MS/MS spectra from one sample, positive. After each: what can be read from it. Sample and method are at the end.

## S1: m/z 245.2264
{"productMz": [95.0856,105.0699,119.0856,121.1012,133.1011,147.1168,161.1326,163.1481,175.1481,245.2264], "h": [12,12,16,14,27,21,22,13,16,100], "label": ["C7H11+ loss of C11H18","C8H9+ loss of C10H20","C9H11+ loss of C9H18","C9H13+ loss of C9H16","C10H13+ loss of C8H16","C11H15+ loss of C7H14","C12H17+ loss of C6H12","C12H19+ loss of C6H10","C13H19+ loss of C5H10","C18H29+ precursor"]}
Interpretation: The ion is C18H29+. Eluted at 10.1 min.

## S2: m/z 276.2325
{"productMz": [119.0854,121.1012,133.1009,135.1167,149.1325,161.1324,175.1479,241.1950,259.2054,276.2322], "h": [42,44,45,41,44,61,84,65,100,76], "label": ["C9H11+ loss of C9H19NO","C9H13+ loss of C9H17NO","C10H13+ loss of C8H17NO","C10H15+ loss of C8H15NO","C11H17+ loss of C7H13NO","C12H17+ loss of C6H13NO","C13H19+ loss of C5H11NO","C18H25+ loss of H2O + NH3","C18H27O+ loss of NH3","C18H30NO+ precursor"]}
Interpretation: The ion is C18H30NO+. Eluted at 10.2 min.

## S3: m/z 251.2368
{"productMz": [81.0700,83.0857,93.0699,95.0855,97.0647,107.0855,109.1012,135.1167,153.1274,251.2367], "h": [18,29,15,25,11,14,13,18,75,100], "label": ["C6H9+ loss of C11H22O","C6H11+ loss of C11H20O","C7H9+ loss of C10H22O","C7H11+ loss of C10H20O","C6H9O+ loss of C11H22","C8H11+ loss of C9H20O","C8H13+ loss of C9H18O","C10H15+ loss of C7H16O","C10H17O+ loss of C7H14","C17H31O+ precursor"]}
Interpretation: The ion is C17H31O+. Eluted at 10.3 min.

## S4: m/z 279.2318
{"productMz": [81.0700,93.0699,95.0855,107.0855,109.1013,121.1010,135.1167,153.1274,261.2214,279.2302], "h": [91,56,100,63,52,53,65,84,40,93], "label": ["C6H9+ loss of C12H22O2","C7H9+ loss of C11H22O2","C7H11+ loss of C11H20O2","C8H11+ loss of C10H20O2","C8H13+ loss of C10H18O2","C9H13+ loss of C9H18O2","C10H15+ loss of C8H16O2","","C18H29O+ loss of H2O","C18H31O2+ precursor"]}
Interpretation: [M+H]+ of C18H30O2. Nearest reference: FA 18:3; the fit is partial. Compound class: fatty acid. Eluted at 10.3 min.

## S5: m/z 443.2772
{"productMz": [83.0857,89.0597,98.9842,101.0961,103.0389,145.1222,199.0728,299.1614,324.3251,343.1872], "h": [5,100,3,9,3,39,13,5,4,3], "label": ["C6H11+","C4H9O2+","","C6H13O+","","C8H17O2+","C6H16O5P+","C12H28O6P+ loss of C8H16O2","",""]}
Interpretation: Ion C20H44O8P+, likely [M+H]+ of C20H43O8P; structure open. Likely class: Organic phosphoric acids and derivatives. Eluted at 10.4 min.
Candidates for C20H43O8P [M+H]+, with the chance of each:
9% CCCCOCCOCCOP(=O)(OCCOCCCC)OCCOCCCC (in silico)
8% CCCCOCCOCCOP(=O)(OCCCC)OCCOCCOCCCC (in silico)
83% not listed

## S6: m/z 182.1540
{"productMz": [81.0700,95.0855,105.0699,107.0856,119.0855,121.1011,123.1168,147.1168,165.1274,182.1539], "h": [100,16,30,15,23,29,68,87,41,39], "label": ["C6H9+ loss of C5H11NO","C7H11+ loss of C4H9NO","C8H9+ loss of C3H11NO","C8H11+ loss of C3H9NO","C9H11+ loss of C2H9NO","C9H13+ loss of C2H7NO","C9H15+ loss of C2H5NO","C11H15+ loss of H2O + NH3","C11H17O+ loss of NH3","C11H20NO+ precursor"]}
Interpretation: The ion is C11H20NO+. Eluted at 10.5 min.

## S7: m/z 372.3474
{"productMz": [81.0700,83.0857,91.0575,95.0855,97.1012,111.1169,283.2632,286.0097,319.2995,372.3470], "h": [8,12,7,9,13,8,100,5,7,29], "label": ["C6H9+","C6H11+","","C7H11+","C7H13+","C8H15+","C18H35O2+ loss of C4H11NO","","C22H39O+ loss of 2 H2O + NH3","C22H46NO3+ precursor"]}
Interpretation: The ion is C22H46NO3+. Eluted at 10.5 min.

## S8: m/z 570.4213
{"productMz": [81.0700,87.0440,89.0596,93.0700,95.0856,107.0854,119.0853,123.0805,133.0858,227.2006], "h": [6,12,16,7,8,10,5,5,10,100], "label": ["C6H9+","C4H7O2+","C4H9O2+","C7H9+","C7H11+","C8H11+","C9H11+","C8H11O+","C6H13O3+","C14H27O2+"]}
Interpretation: Ion C28H60NO10+, likely [M+NH4]+ of C28H56O10; structure open. Eluted at 10.6 min.
Candidates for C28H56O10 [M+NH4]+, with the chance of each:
49% CCCCCCCCCCCC(=O)OCCOCCOCCOCCOCCOCCOCCOCCO
51% not listed

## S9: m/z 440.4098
{"productMz": [81.0700,83.0857,84.0808,85.0649,102.0913,123.1165,283.2632,300.2897,340.3210,440.4096], "h": [4,2,3,5,17,4,51,12,74,100], "label": ["C6H9+","","C5H10N+","C5H9O+","C5H12NO+","C9H15+","C18H35O2+ loss of C9H19NO","C18H38NO2+ loss of C9H16O","C21H42NO2+ loss of C6H12O","C27H54NO3+ precursor"]}
Interpretation: Ion C27H54NO3+, likely [M+H]+ of C27H53NO3; structure open. Likely class: Fatty Acyls. Eluted at 10.7 min.
Candidates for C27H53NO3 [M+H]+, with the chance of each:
20% CCCCCCCCCCCCCCCC(=O)OCCN1C(C)(C)CC(O)CC1(C)C (in silico)
80% not listed

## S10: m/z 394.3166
{"productMz": [85.0649,85.1013,87.0441,89.0598,103.0390,113.0961,133.0859,163.0965,195.1227,377.3283], "h": [100,29,26,51,33,100,18,30,28,24], "label": ["C5H9O+","C6H13+","C4H7O2+","C4H9O2+","C4H7O3+","C7H13O+","C6H13O3+","C7H15O4+","C8H19O5+ loss of C12H25NO",""]}
Interpretation: Ion C20H44NO6+, likely [M+NH4]+ of C20H40O6; structure open. Eluted at 10.9 min.

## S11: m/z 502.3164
{"productMz": [81.0700,85.0649,91.0542,111.0804,127.0753,133.1011,149.0961,153.0910,171.1016,189.1120], "h": [4,7,9,9,5,100,27,10,19,15], "label": ["","C5H9O+","C7H7+","","","C10H13+","C10H13O+","C9H13O2+","C9H15O3+","C9H17O4+"]}
Interpretation: C29H40O6, [M+NH4]+: C1(c2ccc(CCC)cc2)OC(CCC)C2OC(c3ccc(CCC)cc3)OC(C(O)CO)C2O1 or an isomer (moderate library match). (Benzene and substituted derivatives). Eluted at 10.9 min.

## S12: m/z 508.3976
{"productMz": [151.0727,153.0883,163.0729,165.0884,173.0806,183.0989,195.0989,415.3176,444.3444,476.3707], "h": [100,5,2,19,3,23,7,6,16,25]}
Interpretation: Not annotated. Eluted at 11.0 min.

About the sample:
Acquired on: Q Exactive
Sample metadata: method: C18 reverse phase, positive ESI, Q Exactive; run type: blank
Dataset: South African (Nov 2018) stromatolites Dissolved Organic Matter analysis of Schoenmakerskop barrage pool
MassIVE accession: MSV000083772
